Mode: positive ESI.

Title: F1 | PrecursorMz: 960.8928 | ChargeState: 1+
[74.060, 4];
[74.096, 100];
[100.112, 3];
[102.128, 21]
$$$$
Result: Composition C61H118NO6+; not identified further. Confidence 0.92. Collision energy 27.5.

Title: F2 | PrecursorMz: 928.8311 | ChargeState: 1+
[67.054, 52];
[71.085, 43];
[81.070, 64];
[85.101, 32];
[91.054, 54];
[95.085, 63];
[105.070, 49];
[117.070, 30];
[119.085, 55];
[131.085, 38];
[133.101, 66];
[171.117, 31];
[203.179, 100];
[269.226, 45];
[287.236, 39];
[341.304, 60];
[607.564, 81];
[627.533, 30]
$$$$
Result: Level 3: TG 56:4 | C59H106O6 | [M+NH4]+. Sum composition; the individual chains are not resolved. Collision energy 27.5.
Annotated peaks: 627.533 = C41H71O4+ | 607.564 = C39H75O4+ | 341.304 = C21H41O3+ | 287.236 = C20H31O+ | 269.226 = C20H29+ | 203.179 = C15H23+ | 171.117 = C13H15+ | 133.101 = C10H13+ | 131.085 = C10H11+ | 119.085 = C9H11+ | 117.070 = C9H9+ | 105.070 = C8H9+ | 95.085 = C7H11+ | 91.054 = C7H7+ | 85.101 = C6H13+ | 81.070 = C6H9+ | 71.085 = C5H11+ | 67.054 = C5H7+

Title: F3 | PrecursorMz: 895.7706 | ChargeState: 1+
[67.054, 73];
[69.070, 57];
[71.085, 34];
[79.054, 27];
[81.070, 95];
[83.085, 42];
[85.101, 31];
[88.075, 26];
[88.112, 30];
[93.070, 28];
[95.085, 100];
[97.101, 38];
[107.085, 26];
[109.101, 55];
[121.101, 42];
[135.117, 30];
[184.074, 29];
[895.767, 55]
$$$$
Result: Tentative composition C56H104NaO6+. Collision energy 27.5.
Annotated peaks: 895.767 = C56H104NaO6+ precursor | 135.117 = C10H15+ | 121.101 = C9H13+ | 109.101 = C8H13+ | 107.085 = C8H11+ | 97.101 = C7H13+ | 95.085 = C7H11+ | 93.070 = C7H9+ | 85.101 = C6H13+ | 83.085 = C6H11+ | 81.070 = C6H9+ | 79.054 = C6H7+ | 71.085 = C5H11+ | 69.070 = C5H9+ | 67.054 = C5H7+

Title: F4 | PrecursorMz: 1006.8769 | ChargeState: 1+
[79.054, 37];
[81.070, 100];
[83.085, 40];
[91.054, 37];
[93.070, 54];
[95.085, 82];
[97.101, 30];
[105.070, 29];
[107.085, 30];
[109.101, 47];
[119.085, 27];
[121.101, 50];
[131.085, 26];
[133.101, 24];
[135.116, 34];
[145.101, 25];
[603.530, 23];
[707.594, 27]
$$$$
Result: Lipid: TG 62:7 (C65H112O6, [M+NH4]+). Collision energy 27.5.
Annotated peaks: 707.594 = C47H79O4+ | 145.101 = C11H13+ | 135.116 = C10H15+ | 133.101 = C10H13+ | 131.085 = C10H11+ | 121.101 = C9H13+ | 119.085 = C9H11+ | 109.101 = C8H13+ | 107.085 = C8H11+ | 105.070 = C8H9+ | 97.101 = C7H13+ | 95.085 = C7H11+ | 93.070 = C7H9+ | 91.054 = C7H7+ | 83.085 = C6H11+ | 81.070 = C6H9+ | 79.054 = C6H7+

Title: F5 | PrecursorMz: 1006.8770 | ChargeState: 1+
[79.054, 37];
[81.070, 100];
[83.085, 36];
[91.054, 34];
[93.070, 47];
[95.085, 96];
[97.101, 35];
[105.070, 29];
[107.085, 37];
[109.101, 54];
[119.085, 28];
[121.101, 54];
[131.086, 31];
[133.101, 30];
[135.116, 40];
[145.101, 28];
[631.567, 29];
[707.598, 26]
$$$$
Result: Composition C65H116NO6+; not identified further. Class: Glycerolipids. Confidence 0.99. Collision energy 27.5.
Annotated peaks: 631.567 = C44H73NO+• | 145.101 = C11H13+ | 135.116 = C10H15+ | 133.101 = C10H13+ | 131.086 = C10H11+ | 121.101 = C9H13+ | 119.085 = C9H11+ | 109.101 = C8H13+ | 107.085 = C8H11+ | 105.070 = C8H9+ | 97.101 = C7H13+ | 95.085 = C7H11+ | 93.070 = C7H9+ | 91.054 = C7H7+ | 83.085 = C6H11+ | 81.070 = C6H9+ | 79.054 = C6H7+

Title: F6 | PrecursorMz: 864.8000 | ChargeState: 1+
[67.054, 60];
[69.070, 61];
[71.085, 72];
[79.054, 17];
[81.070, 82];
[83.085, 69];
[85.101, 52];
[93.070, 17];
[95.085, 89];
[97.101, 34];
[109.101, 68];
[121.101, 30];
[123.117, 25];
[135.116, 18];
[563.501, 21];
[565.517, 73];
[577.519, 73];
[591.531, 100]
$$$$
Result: Lipid: TG 51:1 (C54H102O6, [M+NH4]+). Sum composition; the individual chains are not resolved. Collision energy 27.5.
Annotated peaks: 577.519 = C37H69O4+ | 565.517 = C36H69O4+ | 563.501 = C36H67O4+ | 135.116 = C10H15+ | 123.117 = C9H15+ | 121.101 = C9H13+ | 109.101 = C8H13+ | 97.101 = C7H13+ | 95.085 = C7H11+ | 93.070 = C7H9+ | 85.101 = C6H13+ | 83.085 = C6H11+ | 81.070 = C6H9+ | 79.054 = C6H7+ | 71.085 = C5H11+ | 69.070 = C5H9+ | 67.054 = C5H7+

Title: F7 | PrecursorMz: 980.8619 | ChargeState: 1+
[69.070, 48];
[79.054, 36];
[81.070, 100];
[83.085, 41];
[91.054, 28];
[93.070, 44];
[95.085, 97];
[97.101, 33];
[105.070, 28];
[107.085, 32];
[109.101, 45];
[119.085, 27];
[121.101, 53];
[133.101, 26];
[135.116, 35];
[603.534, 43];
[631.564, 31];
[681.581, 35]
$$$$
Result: [M+NH4]+ of TG 60:6, C63H110O6 (rule-based lipid annotation). Collision energy 27.5.
Annotated peaks: 681.581 = C45H77O4+ | 631.564 = C41H75O4+ | 603.534 = C39H71O4+ | 135.116 = C10H15+ | 133.101 = C10H13+ | 121.101 = C9H13+ | 119.085 = C9H11+ | 109.101 = C8H13+ | 107.085 = C8H11+ | 105.070 = C8H9+ | 97.101 = C7H13+ | 95.085 = C7H11+ | 93.070 = C7H9+ | 91.054 = C7H7+ | 83.085 = C6H11+ | 81.070 = C6H9+ | 79.054 = C6H7+ | 69.070 = C5H9+

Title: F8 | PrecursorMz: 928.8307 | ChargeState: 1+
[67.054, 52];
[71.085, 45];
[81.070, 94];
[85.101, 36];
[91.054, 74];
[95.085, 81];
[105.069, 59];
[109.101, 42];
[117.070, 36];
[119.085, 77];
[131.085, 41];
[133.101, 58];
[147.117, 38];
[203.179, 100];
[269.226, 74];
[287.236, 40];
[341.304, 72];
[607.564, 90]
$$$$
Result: Ion C59H110NO6+, likely [M+NH4]+ of C59H106O6; structure open. Class: Glycerolipids. Confidence 0.98. Collision energy 27.5.
Annotated peaks: 607.564 = C39H75O4+ | 341.304 = C21H41O3+ | 287.236 = C20H31O+ | 269.226 = C20H29+ | 203.179 = C15H23+ | 147.117 = C11H15+ | 133.101 = C10H13+ | 131.085 = C10H11+ | 119.085 = C9H11+ | 117.070 = C9H9+ | 109.101 = C8H13+ | 105.069 = C8H9+ | 95.085 = C7H11+ | 91.054 = C7H7+ | 85.101 = C6H13+ | 81.070 = C6H9+ | 71.085 = C5H11+ | 67.054 = C5H7+

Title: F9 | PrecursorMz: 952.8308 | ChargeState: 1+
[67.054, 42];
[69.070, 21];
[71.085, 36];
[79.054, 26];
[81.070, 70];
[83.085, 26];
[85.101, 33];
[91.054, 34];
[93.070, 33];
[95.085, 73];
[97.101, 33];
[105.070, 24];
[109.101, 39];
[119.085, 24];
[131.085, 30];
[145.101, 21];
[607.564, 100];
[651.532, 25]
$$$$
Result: triacylglycerol; TG 58:6; C61H106O6; [M+NH4]+. Collision energy 27.5.
Annotated peaks: 651.532 = C43H71O4+ | 607.564 = C39H75O4+ | 145.101 = C11H13+ | 131.085 = C10H11+ | 119.085 = C9H11+ | 109.101 = C8H13+ | 105.070 = C8H9+ | 97.101 = C7H13+ | 95.085 = C7H11+ | 93.070 = C7H9+ | 91.054 = C7H7+ | 85.101 = C6H13+ | 83.085 = C6H11+ | 81.070 = C6H9+ | 79.054 = C6H7+ | 71.085 = C5H11+ | 69.070 = C5H9+ | 67.054 = C5H7+

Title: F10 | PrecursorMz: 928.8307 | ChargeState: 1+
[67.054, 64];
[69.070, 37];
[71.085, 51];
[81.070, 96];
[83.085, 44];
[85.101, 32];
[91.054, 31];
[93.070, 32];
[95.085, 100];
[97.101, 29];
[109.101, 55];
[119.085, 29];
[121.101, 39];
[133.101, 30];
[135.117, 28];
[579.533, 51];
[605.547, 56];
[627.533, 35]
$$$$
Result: [M+NH4]+ of TG 56:4, C59H106O6 (rule-based lipid annotation). Collision energy 27.5.
Annotated peaks: 627.533 = C41H71O4+ | 579.533 = C37H71O4+ | 135.117 = C10H15+ | 133.101 = C10H13+ | 121.101 = C9H13+ | 119.085 = C9H11+ | 109.101 = C8H13+ | 97.101 = C7H13+ | 95.085 = C7H11+ | 93.070 = C7H9+ | 91.054 = C7H7+ | 85.101 = C6H13+ | 83.085 = C6H11+ | 81.070 = C6H9+ | 71.085 = C5H11+ | 69.070 = C5H9+ | 67.054 = C5H7+

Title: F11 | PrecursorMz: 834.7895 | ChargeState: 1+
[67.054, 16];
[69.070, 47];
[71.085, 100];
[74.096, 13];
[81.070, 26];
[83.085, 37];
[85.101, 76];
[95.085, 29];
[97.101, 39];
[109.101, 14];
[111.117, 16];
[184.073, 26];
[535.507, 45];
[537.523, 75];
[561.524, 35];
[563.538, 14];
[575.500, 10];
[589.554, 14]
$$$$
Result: Ion C53H104NO5+, likely [M+NH4]+ of C53H100O5; structure open. Class: Glycerolipids. Confidence 0.94. Collision energy 27.5.
Annotated peaks: 589.554 = C39H73O3+ | 563.538 = C37H71O3+ | 561.524 = C37H69O3+ | 537.523 = C35H69O3+ | 535.507 = C35H67O3+ | 111.117 = C8H15+ | 109.101 = C8H13+ | 97.101 = C7H13+ | 95.085 = C7H11+ | 85.101 = C6H13+ | 83.085 = C6H11+ | 81.070 = C6H9+ | 71.085 = C5H11+ | 69.070 = C5H9+ | 67.054 = C5H7+

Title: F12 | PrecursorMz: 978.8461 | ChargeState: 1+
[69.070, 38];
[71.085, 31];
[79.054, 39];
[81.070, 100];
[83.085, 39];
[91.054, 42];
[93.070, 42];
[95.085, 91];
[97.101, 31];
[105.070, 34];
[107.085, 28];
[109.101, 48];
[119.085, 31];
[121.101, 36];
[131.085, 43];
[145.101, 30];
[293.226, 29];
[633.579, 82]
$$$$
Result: Tentative composition C63H112NO6+. Collision energy 27.5.
Annotated peaks: 633.579 = C41H77O4+ | 293.226 = C22H29+ | 145.101 = C11H13+ | 131.085 = C10H11+ | 121.101 = C9H13+ | 119.085 = C9H11+ | 109.101 = C8H13+ | 107.085 = C8H11+ | 105.070 = C8H9+ | 97.101 = C7H13+ | 95.085 = C7H11+ | 93.070 = C7H9+ | 91.054 = C7H7+ | 83.085 = C6H11+ | 81.070 = C6H9+ | 79.054 = C6H7+ | 71.085 = C5H11+ | 69.070 = C5H9+

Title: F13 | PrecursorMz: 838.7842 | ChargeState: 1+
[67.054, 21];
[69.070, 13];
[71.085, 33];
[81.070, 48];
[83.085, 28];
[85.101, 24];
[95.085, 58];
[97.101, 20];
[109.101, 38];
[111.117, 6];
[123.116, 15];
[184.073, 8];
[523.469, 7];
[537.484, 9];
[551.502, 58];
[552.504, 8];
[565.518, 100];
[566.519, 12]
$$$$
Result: [M+NH4]+ of TG 49:0, C52H100O6 (rule-based lipid annotation). Collision energy 27.5.
Annotated peaks: 565.518 = C36H69O4+ | 551.502 = C35H67O4+ | 123.116 = C9H15+ | 111.117 = C8H15+ | 109.101 = C8H13+ | 97.101 = C7H13+ | 95.085 = C7H11+ | 85.101 = C6H13+ | 83.085 = C6H11+ | 81.070 = C6H9+ | 71.085 = C5H11+ | 69.070 = C5H9+ | 67.054 = C5H7+

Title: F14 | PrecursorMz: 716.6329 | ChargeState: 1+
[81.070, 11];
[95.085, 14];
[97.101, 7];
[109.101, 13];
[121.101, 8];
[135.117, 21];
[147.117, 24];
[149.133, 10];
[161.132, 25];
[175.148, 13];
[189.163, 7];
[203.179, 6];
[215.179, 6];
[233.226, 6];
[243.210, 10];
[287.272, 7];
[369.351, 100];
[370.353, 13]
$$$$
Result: CE 22:5, C49H78O2, [M+NH4]+; cholesteryl ester by its class-specific fragments. Collision energy 27.5.
Annotated peaks: 369.351 = C27H45+ | 287.272 = C21H35+ | 243.210 = C18H27+ | 233.226 = C17H29+ | 215.179 = C16H23+ | 203.179 = C15H23+ | 189.163 = C14H21+ | 175.148 = C13H19+ | 161.132 = C12H17+ | 149.133 = C11H17+ | 147.117 = C11H15+ | 135.117 = C10H15+ | 121.101 = C9H13+ | 109.101 = C8H13+ | 97.101 = C7H13+ | 95.085 = C7H11+ | 81.070 = C6H9+

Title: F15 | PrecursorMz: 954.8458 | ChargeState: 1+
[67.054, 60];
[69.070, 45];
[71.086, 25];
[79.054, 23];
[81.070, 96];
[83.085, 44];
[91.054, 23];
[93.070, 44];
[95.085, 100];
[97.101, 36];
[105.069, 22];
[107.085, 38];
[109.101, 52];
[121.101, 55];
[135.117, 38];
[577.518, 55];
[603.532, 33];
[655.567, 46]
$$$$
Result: [M+NH4]+ of TG 58:5, C61H108O6 (rule-based lipid annotation). Collision energy 27.5.
Annotated peaks: 655.567 = C43H75O4+ | 603.532 = C39H71O4+ | 577.518 = C37H69O4+ | 135.117 = C10H15+ | 121.101 = C9H13+ | 109.101 = C8H13+ | 107.085 = C8H11+ | 105.069 = C8H9+ | 97.101 = C7H13+ | 95.085 = C7H11+ | 93.070 = C7H9+ | 91.054 = C7H7+ | 83.085 = C6H11+ | 81.070 = C6H9+ | 79.054 = C6H7+ | 71.086 = C5H11+ | 69.070 = C5H9+ | 67.054 = C5H7+

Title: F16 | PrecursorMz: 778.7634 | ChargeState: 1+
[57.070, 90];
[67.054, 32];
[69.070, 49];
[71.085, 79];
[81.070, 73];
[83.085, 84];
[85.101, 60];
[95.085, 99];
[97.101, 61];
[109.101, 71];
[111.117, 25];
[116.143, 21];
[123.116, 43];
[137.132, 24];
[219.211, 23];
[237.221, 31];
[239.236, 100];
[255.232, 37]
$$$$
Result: Composition C50H100NO4+; not identified further. Confidence 0.93. Collision energy 27.5.
Annotated peaks: 255.232 = C16H31O2+ | 239.236 = C16H31O+ | 237.221 = C16H29O+ | 219.211 = C16H27+ | 137.132 = C10H17+ | 123.116 = C9H15+ | 111.117 = C8H15+ | 109.101 = C8H13+ | 97.101 = C7H13+ | 95.085 = C7H11+ | 85.101 = C6H13+ | 83.085 = C6H11+ | 81.070 = C6H9+ | 71.085 = C5H11+ | 69.070 = C5H9+ | 67.054 = C5H7+ | 57.070 = C4H9+

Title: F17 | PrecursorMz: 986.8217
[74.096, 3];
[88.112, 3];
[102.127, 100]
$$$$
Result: No confident match or formula. Collision energy 27.5.

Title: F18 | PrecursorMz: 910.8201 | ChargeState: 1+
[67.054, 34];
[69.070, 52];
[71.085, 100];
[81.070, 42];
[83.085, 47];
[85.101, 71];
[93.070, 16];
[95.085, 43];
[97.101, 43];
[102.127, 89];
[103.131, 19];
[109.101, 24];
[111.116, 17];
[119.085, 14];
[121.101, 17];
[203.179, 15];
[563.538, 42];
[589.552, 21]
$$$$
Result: Composition C59H108NO5+; not identified further. Class: Glycerolipids. Confidence 0.93. Collision energy 27.5.
Annotated peaks: 563.538 = C37H71O3+ | 203.179 = C15H23+ | 121.101 = C9H13+ | 119.085 = C9H11+ | 111.116 = C8H15+ | 109.101 = C8H13+ | 97.101 = C7H13+ | 95.085 = C7H11+ | 93.070 = C7H9+ | 85.101 = C6H13+ | 83.085 = C6H11+ | 81.070 = C6H9+ | 71.085 = C5H11+ | 69.070 = C5H9+ | 67.054 = C5H7+

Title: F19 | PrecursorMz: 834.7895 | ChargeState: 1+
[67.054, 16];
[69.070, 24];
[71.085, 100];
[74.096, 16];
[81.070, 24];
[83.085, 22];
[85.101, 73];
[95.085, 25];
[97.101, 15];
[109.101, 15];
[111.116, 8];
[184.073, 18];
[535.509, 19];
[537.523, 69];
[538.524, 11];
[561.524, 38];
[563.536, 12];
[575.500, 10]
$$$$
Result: Ion C53H104NO5+, likely [M+NH4]+ of C53H100O5; structure open. Class: Glycerolipids. Confidence 0.98. Collision energy 27.5.
Annotated peaks: 561.524 = C37H69O3+ | 537.523 = C35H69O3+ | 535.509 = C35H67O3+ | 111.116 = C8H15+ | 109.101 = C8H13+ | 97.101 = C7H13+ | 95.085 = C7H11+ | 85.101 = C6H13+ | 83.085 = C6H11+ | 81.070 = C6H9+ | 71.085 = C5H11+ | 69.070 = C5H9+ | 67.054 = C5H7+

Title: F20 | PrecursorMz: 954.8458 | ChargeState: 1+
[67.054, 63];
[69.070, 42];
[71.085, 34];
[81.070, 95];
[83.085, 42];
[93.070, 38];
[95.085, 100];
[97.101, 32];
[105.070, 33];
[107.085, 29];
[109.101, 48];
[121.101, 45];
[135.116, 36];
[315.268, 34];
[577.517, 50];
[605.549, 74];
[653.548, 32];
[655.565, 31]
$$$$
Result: Level 3: TG 58:5 | C61H108O6 | [M+NH4]+. Only the total of carbons and double bonds is known. Collision energy 27.5.
Annotated peaks: 655.565 = C43H75O4+ | 653.548 = C43H73O4+ | 605.549 = C39H73O4+ | 577.517 = C37H69O4+ | 315.268 = C22H35O+ | 135.116 = C10H15+ | 121.101 = C9H13+ | 109.101 = C8H13+ | 107.085 = C8H11+ | 105.070 = C8H9+ | 97.101 = C7H13+ | 95.085 = C7H11+ | 93.070 = C7H9+ | 83.085 = C6H11+ | 81.070 = C6H9+ | 71.085 = C5H11+ | 69.070 = C5H9+ | 67.054 = C5H7+
